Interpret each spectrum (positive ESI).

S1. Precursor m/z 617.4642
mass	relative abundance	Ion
69.070	5	C5H9+
81.070	5	C6H9+
83.086	8	C6H11+
85.101	4
93.070	4	C7H9+
95.085	8	C7H11+
97.065	6	C6H9O+
97.101	12	C7H13+
107.086	5	C8H11+
109.102	8	C8H13+
111.081	6	C7H11O+
111.117	7	C8H15+
115.075	6	C6H11O2+
121.101	11	C9H13+
125.096	9	C8H13O+
125.133	4
135.116	17	C10H15+
139.112	9	C9H15O+
143.106	6	C8H15O2+
149.131	4
153.127	13	C10H17O+
167.143	5	C11H19O+
171.138	6	C10H19O2+
191.179	52	C14H23+
192.183	8
209.190	53	C14H25O+
210.194	7
227.200	100	C14H27O2+
228.203	17
245.211	34	C14H29O3+
246.214	6
298.218	6
453.393	10
454.396	4
471.403	19
472.406	4
Which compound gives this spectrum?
Ion C34H65O9+, likely [M+H]+ of C34H64O9; structure open. Likely class: Fatty Acyls. RT 1102 s.
Chance of each structure for C34H64O9 [M+H]+: CCCCCCCCCCCC(CC(=O)O)OC(=O)CC(CCCCCCCCCCC)OC1OC(C)C(O)C(O)C1O 44% | none of these 56%

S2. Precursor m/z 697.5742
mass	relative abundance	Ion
70.065	24	C4H8N+
71.069	2
81.070	2
95.086	5	C7H11+
97.101	2
98.061	2
109.101	3
113.071	3
114.055	3
115.087	100	C5H11N2O+
116.071	25	C5H10NO2+
116.090	6
133.098	9	C5H13N2O2+
141.066	5	C6H9N2O2+
159.077	9	C6H11N2O3+
174.076	2
235.208	5
339.300	4	C20H39N2O2+
349.285	8	C21H37N2O2+
350.269	6	C21H36NO3+
367.294	4
368.281	9	C21H38NO4+
385.306	8	C21H41N2O4+
697.573	55	C40H77N2O7+ (precursor)
Which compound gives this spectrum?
Ion C40H77N2O7+, likely [M+H]+ of C40H76N2O7; structure open. Likely class: Carboxylic acids and derivatives. RT 1373 s.

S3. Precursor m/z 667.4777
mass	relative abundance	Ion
91.054	3
107.086	1
111.045	3
117.071	1
119.086	100	C9H11+
120.090	6
129.055	4	C6H9O3+
133.065	2
135.081	3
169.049	2
267.195	1
295.226	3
441.283	2
519.365	2
521.420	2
653.441	24
654.444	8
667.475	15	C36H68NaO9+ (precursor)
What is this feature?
Ion C36H68NaO9+, likely [M+Na]+ of C36H68O9; structure open. RT 1167 s.
Chance of each structure for C36H68O9 [M+Na]+: CCCCCCCCCCCCCC(CC(=O)OC(CCCCCCCCCCC)CC(=O)O)OC1OC(C)C(O)C(O)C1O (in silico) 14% | CCCCCCCCCCCCCCCC(=O)OCC(COC1OC(C)C(O)C(O)C1O)OC(=O)CCCCCCCCCC 5% | CCCCCCCCCCCCCC(CC(=O)O)OC(=O)CC(CCCCCCCCCCC)OC1OC(C)C(O)C(O)C1O (in silico) 4% | none of these 77%

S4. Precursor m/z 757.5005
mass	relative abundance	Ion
120.966	4
164.008	5
195.003	100	C3H9NaO6P+
755.533	5
757.497	40	C39H75NaO10P+ (precursor)
Identity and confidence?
Ion C39H75NaO10P+, likely [M+Na]+ of C39H75O10P; structure open. Likely class: Glycerophospholipids. RT 1146 s.

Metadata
Sample origin: Burkholderia
Mass spectrometer: impact
Extract: ethyl acetate
Medium: LB
Time: 48 h
Strain: Burkholderia multivorans CF-1
Dataset: Burkholderia trimethoprim LB
